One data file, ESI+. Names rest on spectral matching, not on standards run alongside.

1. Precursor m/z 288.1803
70.066(86) <C4H8N+>, 86.060(264) <C4H8NO+>, 86.097(160) <C5H12N+>, 87.044(228) <C4H7O2+>, 93.070(63) <C7H9+>, 98.060(902) <C5H8NO+>, 121.101(128) <C9H13+>, 126.055(213) <C6H8NO2+>, 146.118(128) <C7H16NO2+>, 149.096(214) <C10H13O+>, 154.087(69) <C8H12NO2+>, 166.123(83) <C10H16NO+>, 184.134(109) <C10H18NO2+>, 206.154(80) <C13H20NO+ (CH6O4 lost)>, 224.164(93) <C13H22NO2+ (CH2O2 + H2O lost)>, 234.149(97) <C14H20NO2+ (3 H2O lost)>, 252.160(714) <C14H22NO3+ (2 H2O lost)>, 288.180(999) <C14H26NO5+ precursor>
Annotation: C14H26NO5+; most likely C14H25NO5 as [M+H]+. No structure assigned. Elutes at 471 s.

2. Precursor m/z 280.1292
72.081(57) <C4H10N+>, 80.050(919) <C5H6N+>, 81.070(80) <C6H9+>, 84.045(549) <C4H6NO+>, 106.065(170) <C7H8N+>, 123.092(252) <C7H11N2+>, 123.117(97) <C9H15+>, 130.050(162) <C5H8NO3+>, 132.045(89) <C8H6NO+>, 133.076(75) <C8H9N2+>, 134.060(58) <C8H8NO+>, 151.087(999) <C8H11N2O+>, 171.126(63), 189.103(61) <C11H13N2O+ (C2H5NO3 lost)>, 202.108(70) <C9H16NO4+ (C4H2N2 lost)>, 217.097(88) <C12H13N2O2+ (CH5NO2 lost)>, 263.103(111) <C13H15N2O4+ (NH3 lost)>, 280.129(162) <C13H18N3O4+ precursor>
Annotation: C13H18N3O4+; most likely C13H17N3O4 as [M+H]+. No structure assigned. Likely class: Carboxylic acids and derivatives. Elutes at 469 s.

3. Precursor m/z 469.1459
70.029(226) <C3H4NO+>, 70.066(117) <C4H8N+>, 85.029(50) <C4H5O2+>, 88.039(74) <C3H6NO2+>, 97.029(31), 120.081(32), 134.045(41) <C4H8NO4+>, 146.060(999) <C9H8NO+>, 160.076(38), 174.055(261) <C10H8NO2+>, 188.071(515) <C11H10NO2+>, 192.066(62) <C10H10NO3+>, 212.071(51) <C13H10NO2+>, 216.066(125) <C12H10NO3+>, 261.087(109) <C13H13N2O4+>, 289.082(127) <C14H13N2O5+>, 307.092(305) <C14H15N2O6+>, 349.103(87) <C16H17N2O7+>
Annotation: C20H25N2O11+; most likely C20H24N2O11 as [M+H]+. No structure assigned. Elutes at 472 s.
Ranked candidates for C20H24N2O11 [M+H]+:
0.19 O=C(O)CC(NC(=O)CC1C(=O)N(C2OC(CO)C(O)C(O)C2O)c2ccccc21)C(=O)O
0.81 none of these

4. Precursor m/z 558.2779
70.066(999) <C4H8N+>, 72.081(142) <C4H10N+>, 84.045(148) <C4H6NO+>, 102.055(104) <C4H8NO2+>, 116.071(28), 167.082(42) <C8H11N2O2+>, 169.134(785) <C9H17N2O+>, 195.077(46) <C9H11N2O3+>, 197.129(424) <C10H17N2O2+>, 203.139(70) <C9H19N2O3+>, 213.087(33), 231.098(98) <C9H15N2O5+>, 241.082(52) <C10H13N2O5+>, 259.092(103) <C10H15N2O6+>, 300.192(464) <C14H26N3O4+>, 338.135(76) <C15H20N3O6+>, 356.147(36), 409.209(51)
Annotation: C24H40N5O10+; most likely C24H39N5O10 as [M+H]+. No structure assigned. Elutes at 463 s.

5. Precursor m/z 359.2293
70.066(191) <C4H8N+>, 72.081(871) <C4H10N+>, 84.081(80) <C5H10N+>, 86.097(999) <C5H12N+>, 104.071(49) <C4H10NO2+>, 115.087(84) <C5H11N2O+>, 129.102(231) <C6H13N2O+>, 130.087(69) <C6H12NO2+>, 136.076(120) <C8H10NO+>, 143.082(76) <C6H11N2O2+>, 157.098(80) <C7H13N2O2+>, 183.113(57) <C9H15N2O2+>, 203.139(99) <C9H19N2O3+>, 211.145(51) <C11H19N2O2+>, 217.155(118) <C10H21N2O3+>, 228.135(74) <C10H18N3O3+>, 244.166(55) <C11H22N3O3+>, 256.166(57) <C12H22N3O3+>
Annotation: C16H31N4O5+; most likely C16H30N4O5 as [M+H]+. No structure assigned. Elutes at 465 s.

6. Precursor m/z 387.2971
70.066(44) <C4H8N+>, 72.081(36), 84.045(58) <C4H6NO+>, 84.081(936) <C5H10N+>, 86.097(500) <C5H12N+>, 101.107(51) <C5H13N2+>, 129.102(999) <C6H13N2O+>, 144.066(147) <C6H10NO3+>, 146.118(77) <C7H16NO2+>, 157.134(34), 161.092(157) <C6H13N2O3+>, 185.128(34), 197.165(93) <C11H21N2O+>, 199.181(41) <C11H23N2O+>, 224.177(48) <C12H22N3O+>, 242.187(113) <C12H24N3O2+>, 259.202(75) <C13H27N2O3+>, 387.298(273) <C19H39N4O4+ precursor>
Annotation: C19H39N4O4+; most likely C19H38N4O4 as [M+H]+. No structure assigned. Likely class: Polypeptides. Elutes at 472 s.

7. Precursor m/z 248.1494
70.066(281) <C4H8N+>, 71.050(424) <C4H7O+>, 73.065(37), 84.081(37), 86.097(509) <C5H12N+>, 88.076(139) <C4H10NO+>, 97.065(37), 99.044(33), 110.071(290), 116.071(37), 117.055(107) <C5H9O3+>, 134.081(999) <C5H12NO3+>, 145.029(42), 156.077(340), 177.055(121), 184.133(104) <C10H18NO2+ (CH2O2 + H2O lost)>, 230.139(375) <C11H20NO4+ (H2O lost)>, 248.150(349) <C11H22NO5+ precursor>
Annotation: C11H22NO5+; most likely C11H21NO5 as [M+H]+. No structure assigned. Elutes at 463 s.

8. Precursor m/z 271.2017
70.066(515) <C4H8N+>, 72.081(55) <C4H10N+>, 84.081(32), 85.029(106) <C4H5O2+>, 86.097(36), 91.054(533) <C7H7+>, 93.070(41) <C7H9+>, 95.086(44) <C7H11+>, 97.029(70) <C5H5O2+>, 103.054(71) <C8H7+>, 116.071(999) <C5H10NO2+>, 123.055(47) <C6H7N2O+>, 131.049(46) <C9H7O+>, 156.139(194) <C9H18NO+>, 174.149(67) <C9H20NO2+ (C5H7NO lost)>, 243.201(68), 254.176(41) <C14H24NO3+ (NH3 lost)>, 271.202(902) <C14H27N2O3+ precursor>
Annotation: C14H27N2O3+; most likely C14H26N2O3 as [M+H]+. No structure assigned. Likely class: Carboxylic acids and derivatives. Elutes at 474 s.
Ranked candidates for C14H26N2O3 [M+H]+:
0.17 NCCCCCCCCC(=O)N1CCCC1C(=O)O (in silico)
0.03 C=CCC(NC(=O)CCC(CCN)C(C)C)C(=O)O
0.80 none of these

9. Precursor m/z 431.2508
70.066(118) <C4H8N+>, 72.081(999) <C4H10N+>, 75.056(92) <C2H7N2O+>, 84.045(134) <C4H6NO+>, 86.097(982) <C5H12N+>, 102.055(68) <C4H8NO2+>, 143.118(569) <C7H15N2O+>, 144.066(247) <C6H10NO3+>, 157.134(45) <C8H17N2O+>, 162.076(543) <C6H12NO4+>, 171.113(293) <C8H15N2O2+>, 185.165(94) <C10H21N2O+>, 213.160(86) <C11H21N2O2+>, 219.134(65) <C9H19N2O4+>, 225.160(63) <C12H21N2O2+>, 243.134(41) <C11H19N2O4+>, 261.145(421) <C11H21N2O5+>, 270.181(87) <C13H24N3O3+>
Annotation: C19H35N4O7+; most likely C19H34N4O7 as [M+H]+. No structure assigned. Elutes at 472 s.

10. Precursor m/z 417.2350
70.066(312) <C4H8N+>, 72.081(999) <C4H10N+>, 75.056(76) <C2H7N2O+>, 84.081(56) <C5H10N+>, 86.097(967) <C5H12N+>, 102.055(62) <C4H8NO2+>, 110.071(62) <C5H8N3+>, 129.102(94) <C6H13N2O+>, 134.081(56) <C5H12NO3+>, 143.118(438) <C7H15N2O+>, 148.061(169) <C5H10NO4+>, 157.134(132) <C8H17N2O+>, 171.113(243) <C8H15N2O2+>, 185.129(130) <C9H17N2O2+>, 201.123(62) <C9H17N2O3+>, 217.138(59), 233.150(72) <C10H21N2O4+>, 247.129(236) <C10H19N2O5+>
Annotation: C18H33N4O7+; most likely C18H32N4O7 as [M+H]+. No structure assigned. Likely class: Polypeptides. Elutes at 469 s.
Ranked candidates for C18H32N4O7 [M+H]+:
0.10 CC(C)CC(NC(=O)CN)C(=O)NC(C(=O)NC(CCC(=O)O)C(=O)O)C(C)C (in silico)
0.03 CCC(C)C(NC(=O)CN)C(=O)NC(C(=O)NC(CCC(=O)O)C(=O)O)C(C)C (in silico)
0.87 none of these

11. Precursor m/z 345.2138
70.066(315) <C4H8N+>, 72.081(840) <C4H10N+>, 84.081(96) <C5H10N+>, 86.097(999) <C5H12N+>, 87.055(127) <C3H7N2O+>, 98.024(86) <C4H4NO2+>, 127.087(213) <C6H11N2O+>, 129.102(73) <C6H13N2O+>, 141.102(345) <C7H13N2O+>, 155.118(128) <C8H15N2O+>, 156.139(127) <C9H18NO+>, 169.097(195) <C8H13N2O2+>, 183.113(137) <C9H15N2O2+>, 186.124(758) <C8H16N3O2+>, 200.140(477) <C9H18N3O2+>, 214.119(260) <C9H16N3O3+>, 228.135(152) <C10H18N3O3+>, 311.160(68)
Annotation: C15H29N4O5+; most likely C15H28N4O5 as [M+H]+. No structure assigned. Elutes at 463 s.
Ranked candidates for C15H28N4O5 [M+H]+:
0.11 Asn-Val-Ile, CCC(C)C(NC(=O)C(NC(=O)C(N)CC(N)=O)C(C)C)C(=O)O
0.05 Asn-Val-Leu, CC(C)CC(NC(=O)C(NC(=O)C(N)CC(N)=O)C(C)C)C(=O)O
0.84 none of these

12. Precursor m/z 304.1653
70.066(60) <C4H8N+>, 72.081(781) <C4H10N+>, 86.097(75) <C5H12N+>, 98.060(52), 116.071(81) <C5H10NO2+>, 127.087(47) <C6H11N2O+>, 130.065(214) <C9H8N+>, 132.081(439) <C9H10N+>, 142.065(45), 144.081(449) <C10H10N+>, 146.060(222) <C9H8NO+>, 159.092(999) <C10H11N2+>, 170.060(252) <C11H8NO+>, 188.071(700) <C11H10NO2+>, 205.098(393) <C11H13N2O2+ (C5H9NO lost)>, 259.144(48), 287.139(532) <C16H19N2O3+ (NH3 lost)>, 304.166(115) <C16H22N3O3+ precursor>
Annotation: Formula C16H21N3O3, ion [M+H]+. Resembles Val-trp (CC(C)C(N)C(=O)NC(Cc1c[nH]c2ccccc12)C(=O)O) but not peak for peak; possibly an isomer. Belongs to Organic acids and derivatives / Carboxylic acids and derivatives. Elutes at 473 s.

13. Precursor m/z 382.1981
70.066(128) <C4H8N+>, 84.081(251) <C5H10N+>, 86.097(294) <C5H12N+>, 110.072(202) <C5H8N3+>, 120.081(117) <C8H10N+>, 130.086(164) <C6H12NO2+>, 132.102(128) <C6H14NO2+>, 136.076(999) <C8H10NO+>, 147.113(193) <C6H15N2O2+>, 156.077(170) <C6H10N3O2+>, 178.087(137) <C10H12NO2+>, 190.087(459) <C11H12NO2+>, 208.097(871) <C11H14NO3+>, 219.135(161) <C9H19N2O4+>, 223.108(406) <C11H15N2O3+>, 251.103(166) <C12H15N2O4+>, 336.192(147) <C17H26N3O4+ (CH2O2 lost)>, 382.196(331) <C18H28N3O6+ precursor>
Annotation: C18H28N3O6+; most likely C18H27N3O6 as [M+H]+. No structure assigned. Likely class: Carboxylic acids and derivatives. Elutes at 473 s.

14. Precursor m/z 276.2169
79.055(80) <C6H7+>, 81.070(222) <C6H9+>, 84.081(76) <C5H10N+>, 93.070(98) <C7H9+>, 95.086(216) <C7H11+>, 107.086(78) <C8H11+>, 120.081(79) <C8H10N+>, 121.101(88) <C9H13+>, 129.102(97), 146.060(76), 188.071(268), 196.206(253) <C13H26N+ (CH4O4 lost)>, 198.185(232) <C12H24NO+ (C2H6O3 lost)>, 205.098(141), 222.186(224) <C14H24NO+ (3 H2O lost)>, 240.196(218) <C14H26NO2+ (2 H2O lost)>, 258.207(999) <C14H28NO3+ (H2O lost)>, 276.217(915) <C14H30NO4+ precursor>
Annotation: C14H30NO4+; most likely C14H29NO4 as [M+H]+. No structure assigned. Elutes at 466 s.

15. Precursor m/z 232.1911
70.066(45) <C4H8N+>, 81.070(210) <C6H9+>, 83.086(89) <C6H11+>, 93.070(42) <C7H9+>, 95.086(278) <C7H11+>, 105.070(46) <C8H9+>, 109.101(43) <C8H13+>, 119.086(69) <C9H11+>, 133.101(47) <C10H13+ (C2H13NO3 lost)>, 135.117(42) <C10H15+ (C2H11NO3 lost)>, 137.132(44) <C10H17+ (C2H9NO3 lost)>, 161.133(117) <C12H17+ (H9NO3 lost)>, 178.159(48) <C12H20N+ (3 H2O lost)>, 196.170(283) <C12H22NO+ (2 H2O lost)>, 196.206(46), 214.181(999) <C12H24NO2+ (H2O lost)>, 214.216(115), 232.191(586) <C12H26NO3+ precursor>
Annotation: C12H26NO3+; most likely C12H25NO3 as [M+H]+. No structure assigned. Elutes at 469 s.

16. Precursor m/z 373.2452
70.066(149) <C4H8N+>, 72.081(695) <C4H10N+>, 84.081(127) <C5H10N+>, 86.097(999) <C5H12N+>, 102.055(33), 115.087(28), 129.102(145) <C6H13N2O+>, 130.087(41) <C6H12NO2+>, 143.118(63) <C7H15N2O+>, 144.102(35), 147.077(72) <C5H11N2O3+>, 157.134(293) <C8H17N2O+>, 161.129(43) <C7H17N2O2+>, 171.113(48) <C8H15N2O2+>, 185.129(208) <C9H17N2O2+>, 185.165(40), 189.124(269) <C8H17N2O3+>, 203.139(53) <C9H19N2O3+>
Annotation: C17H33N4O5+; most likely C17H32N4O5 as [M+H]+. No structure assigned. Likely class: Polypeptides. Elutes at 467 s.
Ranked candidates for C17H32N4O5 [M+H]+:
0.10 CCC(C)C(NC(=O)C(C)NC(=O)C(N)C(C)C)C(=O)NC(C)C(=O)O
0.06 CCC(C)C(NC(=O)C(NC(=O)C(C)N)C(C)C)C(=O)NC(C)C(=O)O
0.05 CCC(C)C(NC(=O)CN)C(=O)NC(CC(C)C)C(=O)NC(C)C(=O)O
0.79 none of these

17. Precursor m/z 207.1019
79.054(42) <C6H7+>, 91.054(321) <C7H7+>, 95.049(55) <C6H7O+>, 105.070(287) <C8H9+>, 117.070(112) <C9H9+ (C3H6O3 lost)>, 119.086(635) <C9H11+ (C3H4O3 lost)>, 128.062(79), 129.070(231) <C10H9+ (C2H6O3 lost)>, 133.101(72) <C10H13+ (C2H2O3 lost)>, 141.055(37), 143.086(283) <C11H11+ (CH2O2 + H2O lost)>, 145.065(45) <C10H9O+ (C2H6O2 lost)>, 147.081(999) <C10H11O+ (C2H4O2 lost)>, 161.096(166) <C11H13O+ (CH2O2 lost)>, 165.091(100) <C10H13O2+ (C2H2O lost)>, 171.081(53) <C12H11O+ (2 H2O lost)>, 189.091(167) <C12H13O2+ (H2O lost)>, 207.102(326) <C12H15O3+ precursor>
Annotation: The ion is C12H15O3+. Elutes at 464 s.

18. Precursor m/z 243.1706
70.066(329) <C4H8N+>, 84.081(45) <C5H10N+>, 86.097(352) <C5H12N+>, 129.102(58) <C6H13N2O+>, 130.086(999) <C6H12NO2+>, 243.170(88) <C12H23N2O3+ precursor>
Annotation: C12H23N2O3+; most likely C12H22N2O3 as [M+H]+. No structure assigned. Likely class: Carboxylic acids and derivatives. Elutes at 471 s.

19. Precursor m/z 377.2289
70.065(186) <C4H8N+>, 81.034(92) <C5H5O+>, 86.097(301) <C5H12N+>, 96.044(50) <C5H6NO+>, 108.045(78) <C6H6NO+>, 120.081(57) <C8H10N+>, 135.081(70) <C9H11O+>, 164.107(389) <C10H14NO+>, 166.123(178) <C10H16NO+>, 182.118(106) <C10H16NO2+>, 200.128(316) <C10H18NO3+>, 210.113(78), 245.186(43) <C12H25N2O3+>, 255.171(65) <C13H23N2O3+>, 277.191(67) <C16H25N2O2+>, 295.201(76) <C16H27N2O3+ (CH6O4 lost)>, 323.197(999) <C17H27N2O4+ (3 H2O lost)>, 341.208(58) <C17H29N2O5+ (2 H2O lost)>
Annotation: C17H33N2O7+; most likely C17H32N2O7 as [M+H]+. No structure assigned. Elutes at 473 s.

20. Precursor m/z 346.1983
70.065(51) <C4H8N+>, 72.081(999) <C4H10N+>, 83.049(68) <C5H7O+>, 86.097(579) <C5H12N+>, 88.039(56) <C3H6NO2+>, 132.102(173) <C6H14NO2+>, 141.102(49) <C7H13N2O+>, 147.081(50) <C10H11O+>, 166.087(43) <C9H12NO2+>, 169.097(164) <C8H13N2O2+>, 187.108(242) <C8H15N2O3+>, 199.181(78) <C11H23N2O+>, 201.124(114) <C9H17N2O3+>, 207.102(58) <C12H15O3+>, 212.092(38), 215.103(274) <C9H15N2O4+>, 229.119(56) <C10H17N2O4+>, 247.129(195) <C10H19N2O5+ (C5H9NO lost)>
Annotation: C15H28N3O6+; most likely C15H27N3O6 as [M+H]+. No structure assigned. Likely class: Polypeptides. Elutes at 469 s.
Ranked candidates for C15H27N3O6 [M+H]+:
0.09 Val-Asp-Ile, CCC(C)C(NC(=O)C(CC(=O)O)NC(=O)C(N)C(C)C)C(=O)O
0.07 Val-Asp-Leu, CC(C)CC(NC(=O)C(CC(=O)O)NC(=O)C(N)C(C)C)C(=O)O
0.84 none of these

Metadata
Organism: Solanum lycopersicum
Instrument: Q Exactive
Method: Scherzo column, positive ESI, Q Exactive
Material: Endocarp
Extract: methanol-water (1:1)
Data set: Tomato Endophyte Positive Mode
